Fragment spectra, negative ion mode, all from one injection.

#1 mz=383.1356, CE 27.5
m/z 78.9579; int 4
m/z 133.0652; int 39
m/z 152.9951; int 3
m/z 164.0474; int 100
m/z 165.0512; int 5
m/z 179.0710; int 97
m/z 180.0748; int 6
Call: Ion C18H23O9-, likely [M-H]- of C18H24O9; structure open.
Fragment ions: 179.0710 = C10H11O3-; 164.0474 = C9H8O3-•; 133.0652 = C9H9O-

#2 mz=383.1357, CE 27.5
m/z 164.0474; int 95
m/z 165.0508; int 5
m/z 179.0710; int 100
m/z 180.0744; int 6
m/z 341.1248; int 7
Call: Ion C18H23O9-, likely [M-H]- of C18H24O9; structure open.
Fragment ions: 341.1248 = C16H21O8-; 179.0710 = C10H11O3-; 164.0474 = C9H8O3-•

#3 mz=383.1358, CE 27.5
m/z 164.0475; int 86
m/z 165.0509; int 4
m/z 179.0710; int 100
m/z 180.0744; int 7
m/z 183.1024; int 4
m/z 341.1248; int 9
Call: Ion C18H23O9-, likely [M-H]- of C18H24O9; structure open.
Fragment ions: 341.1248 = C16H21O8-; 183.1024 = C10H15O3-; 179.0710 = C10H11O3-; 164.0475 = C9H8O3-•

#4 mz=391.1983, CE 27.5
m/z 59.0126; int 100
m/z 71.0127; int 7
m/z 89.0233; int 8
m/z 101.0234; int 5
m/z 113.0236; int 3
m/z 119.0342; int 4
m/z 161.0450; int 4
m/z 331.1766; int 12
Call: [M+CH3COO]-, C16H28O7, CC1(C)OC2(C)CCC1CC2OC1OC(CO)C(O)C(O)C1O, 2-(hydroxymethyl)-6-[[(1R,4S)-2,2,4-trimethyl-3-oxabicyclo[2.2.2]octan-5-yl]oxy]oxane-3,4,5-triol [level 2] Isomers are not excluded. Class: Organic oxygen compounds / Organooxygen compounds.
Fragment ions: 331.1766 = C16H27O7-; 161.0450 = C6H9O5-; 113.0236 = C5H5O3-

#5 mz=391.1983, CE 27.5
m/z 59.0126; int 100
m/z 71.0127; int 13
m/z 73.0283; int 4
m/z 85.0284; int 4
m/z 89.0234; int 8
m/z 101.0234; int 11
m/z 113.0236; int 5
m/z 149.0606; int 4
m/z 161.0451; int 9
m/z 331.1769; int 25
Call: Level 2: 2-(hydroxymethyl)-6-[[(1R,4S)-2,2,4-trimethyl-3-oxabicyclo[2.2.2]octan-5-yl]oxy]oxane-3,4,5-triol | C16H28O7 | [M+CH3COO]- | CC1(C)OC2(C)CCC1CC2OC1OC(CO)C(O)C(O)C1O Isomers are not excluded. Class: Organooxygen compounds. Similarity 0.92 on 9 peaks.
Fragment ions: 331.1769 = C16H27O7-; 161.0451 = C6H9O5-; 113.0236 = C5H5O3-

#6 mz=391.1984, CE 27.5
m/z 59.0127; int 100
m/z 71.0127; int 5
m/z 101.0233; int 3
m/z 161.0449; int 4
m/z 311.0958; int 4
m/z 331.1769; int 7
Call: [M+CH3COO]- of 2-(hydroxymethyl)-6-[[(1R,4S)-2,2,4-trimethyl-3-oxabicyclo[2.2.2]octan-5-yl]oxy]oxane-3,4,5-triol (C16H28O7); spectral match. CC1(C)OC2(C)CCC1CC2OC1OC(CO)C(O)C(O)C1O Alternative with the same formula: 2-[(2E)-4-hydroxy-3,7-dimethylocta-2,6-dienoxy]-6-(hydroxymethyl)oxane-3,4,5-triol (CC(C)=CCC(O)C(C)=CCOC1OC(CO)C(O)C(O)C1O). Class: Organic oxygen compounds > Organooxygen compounds.
Fragment ions: 331.1769 = C16H27O7-; 161.0449 = C6H9O5-

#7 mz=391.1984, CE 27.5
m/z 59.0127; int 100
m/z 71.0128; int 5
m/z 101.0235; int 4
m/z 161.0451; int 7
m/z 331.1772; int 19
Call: 2-(hydroxymethyl)-6-[[(1R,4S)-2,2,4-trimethyl-3-oxabicyclo[2.2.2]octan-5-yl]oxy]oxane-3,4,5-triol, C16H28O7, [M+CH3COO]-, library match (level 2). SMILES CC1(C)OC2(C)CCC1CC2OC1OC(CO)C(O)C(O)C1O Isomers are not excluded. Belongs to Organic oxygen compounds / Organooxygen compounds.
Fragment ions: 331.1772 = C16H27O7-; 161.0451 = C6H9O5-

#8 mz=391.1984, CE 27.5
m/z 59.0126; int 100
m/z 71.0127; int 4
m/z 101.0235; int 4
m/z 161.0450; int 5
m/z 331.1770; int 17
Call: Putatively 2-(hydroxymethyl)-6-[[(1R,4S)-2,2,4-trimethyl-3-oxabicyclo[2.2.2]octan-5-yl]oxy]oxane-3,4,5-triol (C16H28O7, [M+CH3COO]-): CC1(C)OC2(C)CCC1CC2OC1OC(CO)C(O)C(O)C1O Isomers are not excluded. Belongs to Organooxygen compounds.
Fragment ions: 331.1770 = C16H27O7-; 161.0450 = C6H9O5-

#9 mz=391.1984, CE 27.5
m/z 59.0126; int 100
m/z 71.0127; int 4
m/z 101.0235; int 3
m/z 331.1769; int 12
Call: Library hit: 2-(hydroxymethyl)-6-[[(1R,4S)-2,2,4-trimethyl-3-oxabicyclo[2.2.2]octan-5-yl]oxy]oxane-3,4,5-triol; C16H28O7; [M+CH3COO]-; CC1(C)OC2(C)CCC1CC2OC1OC(CO)C(O)C(O)C1O. Alternative with the same formula: 2-[(2E)-4-hydroxy-3,7-dimethylocta-2,6-dienoxy]-6-(hydroxymethyl)oxane-3,4,5-triol (CC(C)=CCC(O)C(C)=CCOC1OC(CO)C(O)C(O)C1O). (Organooxygen compounds).
Fragment ions: 331.1769 = C16H27O7-

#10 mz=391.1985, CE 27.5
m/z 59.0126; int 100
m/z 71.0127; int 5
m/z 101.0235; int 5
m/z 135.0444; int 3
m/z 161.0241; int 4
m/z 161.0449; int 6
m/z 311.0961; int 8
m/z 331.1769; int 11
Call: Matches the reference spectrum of 2-(hydroxymethyl)-6-[[(1R,4S)-2,2,4-trimethyl-3-oxabicyclo[2.2.2]octan-5-yl]oxy]oxane-3,4,5-triol. Formula C16H28O7, ion [M+CH3COO]-, structure C1(OC2CC3CCC2(C)OC3(C)C)OC(CO)C(O)C(O)C1O. A positional isomer or stereoisomer could give the same spectrum. (Organic oxygen compounds / Organooxygen compounds).
Fragment ions: 331.1769 = C16H27O7-; 161.0449 = C6H9O5-

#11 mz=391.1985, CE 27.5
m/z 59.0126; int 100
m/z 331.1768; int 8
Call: Putatively 2-(hydroxymethyl)-6-[[(1R,4S)-2,2,4-trimethyl-3-oxabicyclo[2.2.2]octan-5-yl]oxy]oxane-3,4,5-triol (C16H28O7, [M+CH3COO]-): CC1(C)OC2(C)CCC1CC2OC1OC(CO)C(O)C(O)C1O The spectrum does not separate it from 2-[(2E)-4-hydroxy-3,7-dimethylocta-2,6-dienoxy]-6-(hydroxymethyl)oxane-3,4,5-triol (CC(C)=CCC(O)C(C)=CCOC1OC(CO)C(O)C(O)C1O). Compound class: Organic oxygen compounds / Organooxygen compounds.
Fragment ions: 331.1768 = C16H27O7-

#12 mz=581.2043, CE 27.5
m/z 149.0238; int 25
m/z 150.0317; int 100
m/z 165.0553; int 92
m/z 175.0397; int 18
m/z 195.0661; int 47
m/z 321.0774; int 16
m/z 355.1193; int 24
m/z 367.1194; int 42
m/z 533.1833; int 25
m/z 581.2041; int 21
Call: Ion C31H33O11-, likely [M-H]- of C31H34O11; structure open. Likely class: 2-arylbenzofuran flavonoids.
Candidates for C31H34O11 [M-H]-, with the chance of each: buddlenol A, COc1cc(C(O)C(CO)Oc2c(OC)cc(C3Oc4c(OC)cc(C=CC=O)cc4C3CO)cc2OC)ccc1O, p=44%; other, p=56%
Fragment ions: 581.2041 = C31H33O11- (precursor); 533.1833 = C30H29O9-; 367.1194 = C21H19O6-; 355.1193 = C20H19O6-; 321.0774 = C19H13O5-; 195.0661 = C10H11O4-; 175.0397 = C10H7O3-; 165.0553 = C9H9O3-; 150.0317 = C8H6O3-•; 149.0238 = C8H5O3-

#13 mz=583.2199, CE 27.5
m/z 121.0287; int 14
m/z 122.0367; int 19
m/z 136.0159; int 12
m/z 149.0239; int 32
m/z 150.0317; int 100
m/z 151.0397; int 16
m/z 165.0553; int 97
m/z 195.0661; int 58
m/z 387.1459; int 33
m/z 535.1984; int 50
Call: The ion is C31H35O11-. Likely class: Furanoid lignans.
Fragment ions: 535.1984 = C30H31O9-; 387.1459 = C21H23O7-; 195.0661 = C10H11O4-; 165.0553 = C9H9O3-; 151.0397 = C8H7O3-; 150.0317 = C8H6O3-•; 149.0239 = C8H5O3-; 136.0159 = C7H4O3-•; 122.0367 = C7H6O2-•; 121.0287 = C7H5O2-

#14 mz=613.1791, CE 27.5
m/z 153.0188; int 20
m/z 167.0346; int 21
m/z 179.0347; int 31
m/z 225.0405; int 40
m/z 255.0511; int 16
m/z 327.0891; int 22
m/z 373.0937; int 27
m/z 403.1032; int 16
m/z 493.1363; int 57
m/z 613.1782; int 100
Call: Ion C27H33O16-, likely [M-H]- of C27H34O16; structure open.
Fragment ions: 613.1782 = C27H33O16- (precursor); 493.1363 = C23H25O12-; 403.1032 = C20H19O9-; 373.0937 = C19H17O8-; 255.0511 = C11H11O7-; 225.0405 = C10H9O6-; 179.0347 = C9H7O4-; 167.0346 = C8H7O4-; 153.0188 = C7H5O4-

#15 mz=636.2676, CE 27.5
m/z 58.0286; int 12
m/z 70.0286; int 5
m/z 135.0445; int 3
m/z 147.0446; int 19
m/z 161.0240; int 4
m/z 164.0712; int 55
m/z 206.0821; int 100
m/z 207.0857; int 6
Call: No annotation.

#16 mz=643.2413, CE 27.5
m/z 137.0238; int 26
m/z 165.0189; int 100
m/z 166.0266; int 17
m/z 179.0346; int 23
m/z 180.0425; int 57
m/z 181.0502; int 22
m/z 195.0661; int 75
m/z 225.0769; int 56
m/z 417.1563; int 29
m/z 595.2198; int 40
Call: The ion is C33H39O13-. Likely class: Furanoid lignans.
Fragment ions: 595.2198 = C32H35O11-; 417.1563 = C22H25O8-; 225.0769 = C11H13O5-; 195.0661 = C10H11O4-; 181.0502 = C9H9O4-; 180.0425 = C9H8O4-•; 179.0346 = C9H7O4-; 166.0266 = C8H6O4-•; 165.0189 = C8H5O4-; 137.0238 = C7H5O3-

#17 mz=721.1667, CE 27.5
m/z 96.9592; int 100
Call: Unassigned.

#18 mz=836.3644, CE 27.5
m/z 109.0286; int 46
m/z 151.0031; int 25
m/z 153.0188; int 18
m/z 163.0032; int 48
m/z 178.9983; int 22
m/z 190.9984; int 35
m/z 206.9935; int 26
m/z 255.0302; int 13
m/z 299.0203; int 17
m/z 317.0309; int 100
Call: No confident match or formula.

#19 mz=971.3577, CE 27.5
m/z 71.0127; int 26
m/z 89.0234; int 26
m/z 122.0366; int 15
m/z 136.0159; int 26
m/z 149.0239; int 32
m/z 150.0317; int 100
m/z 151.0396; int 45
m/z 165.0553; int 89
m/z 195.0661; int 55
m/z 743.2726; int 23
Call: Ion C48H59O21-, likely [M-H]- of C48H60O21; structure open. Likely class: Lignan glycosides.
Fragment ions: 743.2726 = C41H43O13-; 195.0661 = C10H11O4-; 165.0553 = C9H9O3-; 151.0396 = C8H7O3-; 150.0317 = C8H6O3-•; 149.0239 = C8H5O3-; 136.0159 = C7H4O3-•; 122.0366 = C7H6O2-•

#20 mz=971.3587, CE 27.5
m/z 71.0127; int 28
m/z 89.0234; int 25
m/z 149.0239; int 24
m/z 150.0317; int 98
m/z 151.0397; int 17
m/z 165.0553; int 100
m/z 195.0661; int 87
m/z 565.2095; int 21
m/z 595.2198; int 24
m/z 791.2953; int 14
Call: Ion C48H59O21-, likely [M-H]- of C48H60O21; structure open. Likely class: Lignan glycosides.
Fragment ions: 791.2953 = C42H47O15-; 595.2198 = C32H35O11-; 565.2095 = C31H33O10-; 195.0661 = C10H11O4-; 165.0553 = C9H9O3-; 151.0397 = C8H7O3-; 150.0317 = C8H6O3-•; 149.0239 = C8H5O3-

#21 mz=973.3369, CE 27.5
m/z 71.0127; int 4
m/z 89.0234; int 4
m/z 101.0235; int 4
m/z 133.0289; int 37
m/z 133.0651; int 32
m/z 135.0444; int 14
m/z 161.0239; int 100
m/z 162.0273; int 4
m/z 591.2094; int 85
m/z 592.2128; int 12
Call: Unassigned.

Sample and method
Source given for the study: Michelia maudiae
Mass spectrometer: Q Exactive
Title: Reference metabolome of Michelia maudiae, several tissues, redundant spectra removed
